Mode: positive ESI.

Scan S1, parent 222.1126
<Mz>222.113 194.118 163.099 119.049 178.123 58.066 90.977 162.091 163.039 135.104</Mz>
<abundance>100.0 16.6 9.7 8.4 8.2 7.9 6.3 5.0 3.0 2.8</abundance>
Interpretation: The ion is C12H16NO3+. RT 0.5 min.
Peak assignments: m/z 58.066 C3H8N+ loss of C9H8O3 | m/z 119.049 C8H7O+ loss of C4H9NO2 | m/z 135.104 C9H13N+• | m/z 162.091 C10H12NO+ loss of C2H4O2 | m/z 163.039 C9H7O3+ loss of C3H9N | m/z 163.099 C10H13NO+• | m/z 178.123 C11H16NO+ loss of CO2 | m/z 194.118 C11H16NO2+ loss of CO | m/z 222.113 C12H16NO3+ precursor

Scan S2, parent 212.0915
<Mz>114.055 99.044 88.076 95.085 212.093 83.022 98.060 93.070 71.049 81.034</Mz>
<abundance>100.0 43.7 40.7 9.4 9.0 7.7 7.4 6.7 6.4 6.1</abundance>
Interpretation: The ion is C10H14NO4+. RT 0.5 min.
Peak assignments: m/z 71.049 C4H7O+ loss of C6H7NO3 | m/z 81.034 C5H5O+ loss of C5H9NO3 | m/z 88.076 C4H10NO+ loss of C6H4O3 | m/z 93.070 C7H9+ loss of C3H5NO4 | m/z 95.085 C7H11+ loss of C3H3NO4 | m/z 98.060 C5H8NO+ loss of C5H6O3 | m/z 99.044 C5H7O2+ loss of C5H7NO2 | m/z 114.055 C5H8NO2+ loss of C5H6O2 | m/z 212.093 C10H14NO4+ precursor

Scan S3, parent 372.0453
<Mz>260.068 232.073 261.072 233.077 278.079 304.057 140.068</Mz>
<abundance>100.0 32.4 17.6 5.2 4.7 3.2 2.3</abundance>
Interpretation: No annotation. RT 0.5 min.

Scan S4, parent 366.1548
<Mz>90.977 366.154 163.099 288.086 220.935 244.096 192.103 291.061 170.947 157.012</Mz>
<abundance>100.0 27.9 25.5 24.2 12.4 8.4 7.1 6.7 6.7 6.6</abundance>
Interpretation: Unassigned. RT 0.8 min.

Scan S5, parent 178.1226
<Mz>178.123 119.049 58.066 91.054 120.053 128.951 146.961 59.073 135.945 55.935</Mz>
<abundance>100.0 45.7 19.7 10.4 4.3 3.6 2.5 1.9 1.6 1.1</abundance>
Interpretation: The ion is C11H16NO+. Class: Benzene and substituted derivatives. RT 1.4 min.
Peak assignments: m/z 58.066 C3H8N+ loss of C8H8O | m/z 91.054 C7H7+ loss of C4H9NO | m/z 119.049 C8H7O+ loss of C3H9N | m/z 178.123 C11H16NO+ precursor
Ranked candidates for C11H16NO [M]+: 0.34 (3-formylphenyl)methyl-trimethylazanium, C[N+](C)(C)Cc1cccc(C=O)c1 | 0.27 (2-formylphenyl)methyl-trimethylazanium, C[N+](C)(C)Cc1ccccc1C=O | 0.16 trimethyl(phenacyl)azanium, C[N+](C)(C)CC(=O)c1ccccc1 | 0.04 (4-formylphenyl)methyl-trimethylazanium, C[N+](C)(C)Cc1ccc(C=O)cc1 | 0.19 other

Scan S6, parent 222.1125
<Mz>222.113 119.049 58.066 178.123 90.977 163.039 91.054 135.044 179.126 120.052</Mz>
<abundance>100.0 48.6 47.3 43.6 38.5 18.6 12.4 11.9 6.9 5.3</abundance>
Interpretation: The ion is C12H16NO3+. RT 1.5 min.
Peak assignments: m/z 58.066 C3H8N+ loss of C9H8O3 | m/z 91.054 C7H7+ loss of C5H9NO3 | m/z 119.049 C8H7O+ loss of C4H9NO2 | m/z 135.044 C8H7O2+ loss of C4H9NO | m/z 163.039 C9H7O3+ loss of C3H9N | m/z 178.123 C11H16NO+ loss of CO2 | m/z 222.113 C12H16NO3+ precursor
Ranked candidates for C12H16NO3 [M]+: 0.09 C[N+](C)(C)CC(=O)c1ccc(C(=O)O)cc1 (in silico) | 0.07 C[N+](C)(C)C(C(=O)O)C(=O)c1ccccc1 (in silico) | 0.84 other

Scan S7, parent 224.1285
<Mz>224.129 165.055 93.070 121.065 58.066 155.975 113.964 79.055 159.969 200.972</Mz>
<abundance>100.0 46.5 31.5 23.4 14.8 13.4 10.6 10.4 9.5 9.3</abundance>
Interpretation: The ion is C12H18NO3+. RT 1.7 min.
Peak assignments: m/z 58.066 C3H8N+ loss of C9H10O3 | m/z 79.055 C6H7+ loss of C6H11NO3 | m/z 93.070 C7H9+ loss of C5H9NO3 | m/z 121.065 C8H9O+ loss of C4H9NO2 | m/z 165.055 C9H9O3+ loss of C3H9N | m/z 224.129 C12H18NO3+ precursor

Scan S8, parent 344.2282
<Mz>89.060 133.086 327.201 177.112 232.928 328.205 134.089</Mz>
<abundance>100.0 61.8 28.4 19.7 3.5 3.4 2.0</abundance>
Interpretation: Best structure, with high confidence: heptaethylene glycol, OCCOCCOCCOCCOCCOCCOCCO (C14H30O8, [M+NH4]+). Class: Organooxygen compounds. RT 1.9 min.
Peak assignments: m/z 89.060 C4H9O2+ (*CCOCCO) | m/z 133.086 C6H13O3+ (*CCOCCOCCO) | m/z 177.112 C8H17O4+ (*CCOCCOCCOCCO) | m/z 327.201 C14H31O8+ loss of NH3
Ranked candidates for C14H30O8 [M+NH4]+: 0.96 heptaethylene glycol, OCCOCCOCCOCCOCCOCCOCCO | 0.04 other

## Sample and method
MS platform: Q Exactive
Preparation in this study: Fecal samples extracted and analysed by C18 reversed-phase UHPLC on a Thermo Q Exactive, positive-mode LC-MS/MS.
Material: standard mix
Run type: standard
Dataset: ONR MouseStudy
